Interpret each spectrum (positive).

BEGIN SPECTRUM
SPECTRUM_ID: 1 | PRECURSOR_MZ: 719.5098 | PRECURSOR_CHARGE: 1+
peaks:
(57.0689, 225) [C4H9+] (71.0728, 178)
(84.0874, 121) (86.0966, 896) [C5H12N+]
(94.0716, 125) (107.0867, 88)
(124.9996, 299) (146.9804, 683) [C4N2NaO3+]
(147.9841, 82) (161.1309, 98)
(162.1364, 160) (184.0733, 999)
(185.0753, 176) (193.1585, 92) [C13H21O+]
END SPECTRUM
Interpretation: Ion formula C39H73N2NaO6P+; adduct and structure open. Estimated probability 0.96. tR 8.3 min.

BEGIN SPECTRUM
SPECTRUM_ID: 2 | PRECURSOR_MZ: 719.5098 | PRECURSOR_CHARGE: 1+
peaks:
(58.0665, 87) (86.0966, 119) [C5H12N+]
(89.0578, 130) (184.0738, 592)
(313.7273, 89) (357.2396, 52)
(359.2566, 112) (504.3271, 52)
(536.4433, 372) (537.4456, 165)
(660.4359, 656) [C36H64NNaO6P+ (C3H9N lost)] (661.4399, 94)
(662.4426, 91) [C35H64N2NaO6P+•] (719.5091, 999) [C39H73N2NaO6P+ precursor]
END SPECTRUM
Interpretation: Ion formula C39H73N2NaO6P+; adduct and structure open. Likely class: Sphingolipids. Estimated probability 0.99. tR 8.4 min.

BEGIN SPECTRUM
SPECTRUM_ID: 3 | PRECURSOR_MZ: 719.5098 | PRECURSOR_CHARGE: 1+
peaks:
(57.0694, 74) [C4H9+] (71.0858, 117) [C5H11+]
(79.0546, 70) [C6H7+] (81.0696, 72) [C6H9+]
(86.0964, 502) [C5H12N+] (89.0595, 135)
(146.9823, 268) [C2H5NaO4P+] (146.9964, 80)
(148.9672, 61) (184.0730, 701)
(536.4435, 999) (537.4484, 502)
(538.4462, 116) (660.4410, 60)
END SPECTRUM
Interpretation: [M+Na]+ of SM 34:4;O2, C39H73N2O6P. Estimated probability 0.93. tR 8.4 min.

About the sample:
Species: Tunicata
Mass spectrometer: 6545 Q-TOF LC/MS
Preparation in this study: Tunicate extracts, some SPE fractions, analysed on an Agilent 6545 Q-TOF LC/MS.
Method: Agilent 6545 Q-TOF LC/MS
Material: tunicate
Dataset: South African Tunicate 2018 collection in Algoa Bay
